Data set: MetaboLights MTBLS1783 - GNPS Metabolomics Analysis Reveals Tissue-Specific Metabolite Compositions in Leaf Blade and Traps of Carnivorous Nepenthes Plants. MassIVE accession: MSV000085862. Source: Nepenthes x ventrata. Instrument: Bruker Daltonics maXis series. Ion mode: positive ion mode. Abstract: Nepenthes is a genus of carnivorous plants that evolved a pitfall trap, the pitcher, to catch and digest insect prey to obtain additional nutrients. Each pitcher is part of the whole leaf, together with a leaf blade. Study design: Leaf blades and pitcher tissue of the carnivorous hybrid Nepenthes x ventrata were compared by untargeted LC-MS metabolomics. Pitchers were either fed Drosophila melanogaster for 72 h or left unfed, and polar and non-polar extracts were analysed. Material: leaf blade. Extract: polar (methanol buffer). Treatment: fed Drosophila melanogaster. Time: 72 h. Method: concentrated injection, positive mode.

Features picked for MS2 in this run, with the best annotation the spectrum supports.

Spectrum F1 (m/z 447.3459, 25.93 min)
69.070	155	C5H9+
81.069	80	C6H9+
83.085	163	C6H11+
95.085	91	C7H11+
97.101	92	C7H13+
137.059	184	C8H9O2+
151.075	255	C9H11O2+
165.054	180	C9H9O3+
167.070	999	C9H11O3+
168.073	87
205.086	83	C12H13O3+
207.101	88	C12H15O3+
429.335	118	C28H45O3+ loss of H2O
447.347	254	C28H47O4+ precursor
Interpretation: Composition C28H47O4+; not identified further.

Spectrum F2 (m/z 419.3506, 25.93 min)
55.053	136
81.069	92	C6H9+
83.088	94
89.059	113
91.054	101	C7H7+
107.086	95	C8H11+
109.065	215	C7H9O+
137.060	999	C8H9O2+
143.024	85
149.025	183
163.076	96
177.091	286	C11H13O2+
401.344	146
419.349	371	C27H47O3+ precursor
Interpretation: Composition C27H47O3+; not identified further.
Candidates for C27H46O3 [M+H]+, with the chance of each: 15% Cc1cc(O)cc2c1OC(C)(CCCC(C)CCCC(C)CCCC(C)CO)CC2 | 85% not listed

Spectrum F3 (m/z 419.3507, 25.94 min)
55.059	119
57.073	93
69.068	183
71.086	95	C5H11+
85.101	234	C6H13+
109.062	98
137.059	999	C8H9O2+
138.064	131
149.024	320
151.074	123	C9H11O2+
163.072	92
177.091	135	C11H13O2+
401.343	91
419.350	343	C27H47O3+ precursor
Interpretation: Composition C27H47O3+; not identified further.
Candidates for C27H46O3 [M+H]+, with the chance of each: 18% Cc1cc(O)cc2c1OC(C)(CCCC(C)CCCC(C)CCCC(C)CO)CC2 | 82% not listed

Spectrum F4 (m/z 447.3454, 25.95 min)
55.054	89	C4H7+
57.070	107	C4H9+
69.070	196	C5H9+
83.086	142	C6H11+
95.085	89	C7H11+
97.101	87	C7H13+
137.060	151	C8H9O2+
151.075	257	C9H11O2+
165.054	221	C9H9O3+
167.070	999	C9H11O3+
168.073	90
205.086	99	C12H13O3+
429.335	152	C28H45O3+ loss of H2O
447.346	314	C28H47O4+ precursor
Interpretation: Composition C28H47O4+; not identified further.

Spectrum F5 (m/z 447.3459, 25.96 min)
55.054	99	C4H7+
57.070	101	C4H9+
69.070	251	C5H9+
83.086	165	C6H11+
95.085	76	C7H11+
97.101	89	C7H13+
111.117	79	C8H15+
137.060	159	C8H9O2+
151.075	260	C9H11O2+
165.055	145	C9H9O3+
167.070	999	C9H11O3+
205.086	113	C12H13O3+
429.336	169	C28H45O3+ loss of H2O
447.347	344	C28H47O4+ precursor
Interpretation: Composition C28H47O4+; not identified further.

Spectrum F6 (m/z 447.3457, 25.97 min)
55.054	106	C4H7+
57.070	101	C4H9+
69.070	246	C5H9+
83.086	163	C6H11+
95.085	75	C7H11+
97.101	103	C7H13+
137.060	177	C8H9O2+
151.075	250	C9H11O2+
165.055	175	C9H9O3+
167.070	999	C9H11O3+
168.074	79
205.086	102	C12H13O3+
429.336	149	C28H45O3+ loss of H2O
447.346	316	C28H47O4+ precursor
Interpretation: Composition C28H47O4+; not identified further.

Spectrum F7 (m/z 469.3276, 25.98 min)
187.037	999	C9H8NaO3+
188.042	48
469.329	512	C28H46NaO4+ precursor
Interpretation: Composition C28H46NaO4+; not identified further. This ion alone may not settle the call.

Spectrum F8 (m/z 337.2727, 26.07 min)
45.034	155	C2H5O+
55.054	153	C4H7+
57.033	377	C3H5O+
67.054	342	C5H7+
69.070	519	C5H9+
81.070	803	C6H9+
83.086	247
95.084	398
109.100	330
123.116	297	C9H15+
135.118	181
147.114	132
161.133	203
337.274	999	C21H37O3+ precursor
Interpretation: Composition C21H37O3+; not identified further.

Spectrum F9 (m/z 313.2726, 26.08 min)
55.054	95	C4H7+
57.034	434	C3H5O+
57.070	999	C4H9+
67.054	102	C5H7+
69.070	162	C5H9+
71.086	664	C5H11+
81.069	215	C6H9+
85.101	332	C6H13+
89.058	80
93.071	84
95.087	316
99.116	119	C7H15+
239.239	77
313.272	446	C19H37O3+ precursor
Interpretation: Composition C19H37O3+; not identified further.

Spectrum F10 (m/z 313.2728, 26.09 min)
55.055	177	C4H7+
57.033	412	C3H5O+
57.043	73
57.070	999	C4H9+
71.086	317	C5H11+
81.070	160	C6H9+
83.085	86	C6H11+
85.102	165
89.060	86
95.085	179	C7H11+
97.099	71
109.100	134
239.237	67	C16H31O+ loss of C3H6O2
313.274	344	C19H37O3+ precursor
Interpretation: Composition C19H37O3+; not identified further.

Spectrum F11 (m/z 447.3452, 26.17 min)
57.070	131	C4H9+
69.070	217	C5H9+
71.086	89	C5H11+
83.086	156	C6H11+
97.101	102	C7H13+
137.061	171
151.075	234	C9H11O2+
165.055	165	C9H9O3+
167.070	999	C9H11O3+
193.085	106	C11H13O3+
205.085	102	C12H13O3+
207.102	121	C12H15O3+
429.335	255	C28H45O3+ loss of H2O
447.348	572	C28H47O4+ precursor
Interpretation: Composition C28H47O4+; not identified further.

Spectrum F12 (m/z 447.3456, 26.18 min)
69.069	123	C5H9+
81.070	105	C6H9+
83.086	80
137.059	207	C8H9O2+
139.039	109	C7H7O3+
151.075	197	C9H11O2+
165.056	111
165.090	113	C10H13O2+
167.070	999	C9H11O3+
168.074	90
205.085	120	C12H13O3+
207.100	113
429.335	197	C28H45O3+ loss of H2O
447.347	420	C28H47O4+ precursor
Interpretation: Composition C28H47O4+; not identified further.

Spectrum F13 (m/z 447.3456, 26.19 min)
55.054	87	C4H7+
57.070	125	C4H9+
69.071	139	C5H9+
83.086	106	C6H11+
95.085	85	C7H11+
97.101	195	C7H13+
137.060	139	C8H9O2+
151.075	203	C9H11O2+
165.054	190	C9H9O3+
167.070	999	C9H11O3+
181.087	80
207.100	78	C12H15O3+
429.335	131	C28H45O3+ loss of H2O
447.347	512	C28H47O4+ precursor
Interpretation: Composition C28H47O4+; not identified further.

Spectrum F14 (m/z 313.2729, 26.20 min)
55.054	256	C4H7+
57.034	641	C3H5O+
57.070	999	C4H9+
71.085	556	C5H11+
85.063	187
85.101	906	C6H13+
89.060	166
95.086	319	C7H11+
109.101	172	C8H13+
123.117	207	C9H15+ loss of C10H22O3
125.098	200
202.095	198
245.113	198
313.272	829	C19H37O3+ precursor
Interpretation: Composition C19H37O3+; not identified further. May be an in-source fragment.

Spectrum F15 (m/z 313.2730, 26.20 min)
57.034	469	C3H5O+
57.070	999	C4H9+
69.069	211	C5H9+
71.085	392	C5H11+
81.069	208	C6H9+
85.101	137	C6H13+
95.085	201	C7H11+
109.102	122
168.075	82
238.126	104
251.025	85
251.118	225
259.125	80
313.273	789	C19H37O3+ precursor
Interpretation: Composition C19H37O3+; not identified further. May be an in-source fragment.

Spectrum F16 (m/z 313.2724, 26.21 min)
55.055	232	C4H7+
57.033	518	C3H5O+
57.070	999	C4H9+
58.073	209
71.087	347
83.086	337	C6H11+
85.102	242
95.085	182	C7H11+
99.118	99
215.088	119
243.118	143
251.118	206
252.120	300
313.272	522	C19H37O3+ precursor
Interpretation: Composition C19H37O3+; not identified further. Class: Glycerolipids. May be an in-source fragment.

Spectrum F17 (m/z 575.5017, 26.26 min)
55.053	120	C4H7+
57.070	201	C4H9+
71.085	155	C5H11+
81.070	346	C6H9+
83.086	125	C6H11+
85.101	213	C6H13+
95.085	390	C7H11+
109.102	154	C8H13+
123.118	166
133.100	87	C10H13+
177.055	115	C10H9O3+
239.235	78	C16H31O+
313.273	70	C19H37O3+
575.505	999	C37H67O4+ precursor
Interpretation: Composition C37H67O4+; not identified further. Class: Glycerolipids.

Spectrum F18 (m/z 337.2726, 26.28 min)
55.017	101	C3H3O+
55.054	327	C4H7+
67.055	225	C5H7+
69.070	235	C5H9+
79.054	111	C6H7+
81.070	489	C6H9+
83.086	346	C6H11+
95.085	633	C7H11+
97.102	217	C7H13+
107.087	196
109.101	287	C8H13+
123.115	230
263.237	178	C18H31O+ loss of C3H6O2
337.274	999	C21H37O3+ precursor
Interpretation: Composition C21H37O3+; not identified further.

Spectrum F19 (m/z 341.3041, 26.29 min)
45.033	149	C2H5O+
55.062	112
57.033	489	C3H5O+
57.070	999	C4H9+
71.086	293	C5H11+
81.070	144	C6H9+
85.100	160	C6H13+
95.085	272	C7H11+
96.088	181
97.101	137	C7H13+
103.075	110	C5H11O2+
121.125	107
285.276	119
341.305	972	C21H41O3+ precursor
Interpretation: Composition C21H41O3+; not identified further. Class: Glycerolipids.

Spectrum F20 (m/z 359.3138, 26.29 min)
57.070	999	C4H9+
67.055	197	C5H7+
71.085	392	C5H11+
81.069	364	C6H9+
83.085	224	C6H11+
85.099	302
86.105	171
95.085	468	C7H11+
109.101	264	C8H13+
111.117	147	C8H15+
137.133	205	C10H17+
267.267	240	C18H35O+ loss of C3H8O3
341.306	323
342.309	181
Interpretation: Tentative: MG 18:0 (C21H42O4, [M+H]+).

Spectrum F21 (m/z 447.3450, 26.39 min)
57.071	150
97.100	174	C7H13+
139.039	250	C7H7O3+
151.076	163	C9H11O2+
165.054	197	C9H9O3+
167.070	999	C9H11O3+
168.074	161
179.069	172
181.047	338
205.085	166	C12H13O3+
209.081	150	C11H13O4+
233.117	155	C14H17O3+
429.337	272	C28H45O3+ loss of H2O
447.347	753	C28H47O4+ precursor
Interpretation: Composition C28H47O4+; not identified further.
Candidates for C28H46O4 [M+H]+, with the chance of each: 32% Cc1c(O)cc2c(c1C(=O)O)OC(C)(CCCC(C)CCCC(C)CCCC(C)C)CC2 | 12% Cc1cc(O)cc2c1OC(C)(CCCC(C)CCCC(C)CCC(C)C(C)C(=O)O)CC2 | 6% Cc1c(C)c2c(c(C)c1OCCCC(=O)O)CCC(C)(CCCC(C)CCCC(C)C)O2 | 50% not listed

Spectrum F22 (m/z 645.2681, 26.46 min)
79.053	40	C6H7+
336.118	61
444.230	40
522.195	48	C31H32ClFO4+•
526.192	63	C30H31ClF2NO3+ loss of C5H10FNO
539.207	47
550.264	38
585.250	175	C33H37ClF3N2O2+ loss of C2H4O2
586.251	52
595.234	61	C34H35ClF3N2O2+ loss of CH6O2
613.253	58
614.265	40
627.259	118	C35H39ClF3N2O3+ loss of H2O
645.270	999	C35H41ClF3N2O4+ precursor
Interpretation: Ion C35H41ClF3N2O4+; neutral C35H40ClF3N2O4, RDBE 15; structure open.

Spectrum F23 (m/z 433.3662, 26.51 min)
151.075	999	C9H11O2+
152.078	114
191.107	104	C12H15O2+
205.122	56	C13H17O2+
Interpretation: Ion C28H49O3+, likely [M+H]+ of C28H48O3; structure open.
Candidates for C28H48O3 [M+H]+, with the chance of each: 30% 13'-Hydroxy-gamma-tocopherol, Cc1c(O)cc2c(c1C)OC(C)(CCCC(C)CCCC(C)CCCC(C)CO)CC2 | 4% Cc1cc(O)c(C)c2c1OC(C)(CCCC(C)CCCC(C)CCCC(C)CO)CC2 (in silico) | 66% not listed

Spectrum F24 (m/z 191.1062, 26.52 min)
91.054	457	C7H7+ loss of C5H8O2
105.045	152
105.069	403	C8H9+ loss of C4H6O2
111.043	295	C6H7O2+ loss of C6H8
115.054	290	C9H7+ loss of C3H8O2
128.061	158	C10H8+•
129.070	172	C10H9+ loss of C2H6O2
135.081	504	C9H11O+ loss of C3H4O
145.102	373
161.059	393	C10H9O2+ loss of C2H6
163.112	262	C11H15O+ loss of CO
173.096	254	C12H13O+ loss of H2O
176.082	488
191.107	999	C12H15O2+ precursor
Interpretation: Composition C12H15O2+; not identified further.

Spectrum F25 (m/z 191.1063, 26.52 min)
77.039	171	C6H5+ loss of C6H10O2
79.053	114	C6H7+ loss of C6H8O2
103.054	154	C8H7+ loss of C4H8O2
107.049	177	C7H7O+ loss of C5H8O
111.044	137	C6H7O2+ loss of C6H8
115.054	249	C9H7+ loss of C3H8O2
133.063	87
135.080	175	C9H11O+ loss of C3H4O
145.101	102	C11H13+ loss of CH2O2
161.059	163	C10H9O2+ loss of C2H6
163.111	300	C11H15O+ loss of CO
173.096	194	C12H13O+ loss of H2O
176.083	563	C11H12O2+•
191.107	999	C12H15O2+ precursor
Interpretation: Composition C12H15O2+; not identified further.

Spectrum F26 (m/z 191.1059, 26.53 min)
91.054	155	C7H7+ loss of C5H8O2
105.071	106
111.044	203	C6H7O2+ loss of C6H8
115.055	175	C9H7+ loss of C3H8O2
128.062	112	C10H8+•
129.070	114	C10H9+ loss of C2H6O2
135.080	216	C9H11O+ loss of C3H4O
145.100	103
161.059	320	C10H9O2+ loss of C2H6
163.111	370	C11H15O+ loss of CO
173.097	205
175.076	106
176.083	547	C11H12O2+•
191.107	999	C12H15O2+ precursor
Interpretation: Composition C12H15O2+; not identified further.

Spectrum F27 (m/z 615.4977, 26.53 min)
79.053	105	C6H7+
81.069	148	C6H9+
83.084	160	C6H11+
93.070	118	C7H9+
95.085	130	C7H11+
105.070	93	C8H9+
109.100	302	C8H13+
119.084	103
121.101	91	C9H13+
123.118	89
135.116	120	C10H15+
149.132	92	C11H17+
336.122	123
615.497	999	C39H67O5+ precursor
Interpretation: Ion C39H67O5+, likely [M+H]+ of C39H66O5; structure open.

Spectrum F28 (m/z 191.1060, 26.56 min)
77.039	231	C6H5+ loss of C6H10O2
79.054	207	C6H7+ loss of C6H8O2
91.054	370	C7H7+ loss of C5H8O2
105.070	372	C8H9+ loss of C4H6O2
115.054	707	C9H7+ loss of C3H8O2
129.068	267
133.065	191	C9H9O+ loss of C3H6O
135.080	231	C9H11O+ loss of C3H4O
145.101	203	C11H13+ loss of CH2O2
161.060	562	C10H9O2+ loss of C2H6
163.112	304	C11H15O+ loss of CO
173.096	213	C12H13O+ loss of H2O
176.083	518	C11H12O2+•
191.107	999	C12H15O2+ precursor
Interpretation: Composition C12H15O2+; not identified further.

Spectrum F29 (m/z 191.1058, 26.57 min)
77.039	211	C6H5+ loss of C6H10O2
79.055	168
91.054	308	C7H7+ loss of C5H8O2
105.070	325	C8H9+ loss of C4H6O2
115.054	543	C9H7+ loss of C3H8O2
116.060	130
130.076	144
135.080	241	C9H11O+ loss of C3H4O
145.100	161	C11H13+ loss of CH2O2
161.059	406	C10H9O2+ loss of C2H6
163.112	316	C11H15O+ loss of CO
173.097	139	C12H13O+ loss of H2O
176.083	449	C11H12O2+•
191.106	999	C12H15O2+ precursor
Interpretation: Composition C12H15O2+; not identified further.

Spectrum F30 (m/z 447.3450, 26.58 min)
57.070	123	C4H9+
69.069	182	C5H9+
71.084	140
95.085	124	C7H11+
109.102	196
139.040	286
151.077	273
161.058	118
165.054	126	C9H9O3+
167.070	999	C9H11O3+
181.050	532
207.101	136	C12H15O3+
429.337	153	C28H45O3+ loss of H2O
447.348	461	C28H47O4+ precursor
Interpretation: Composition C28H47O4+; not identified further.
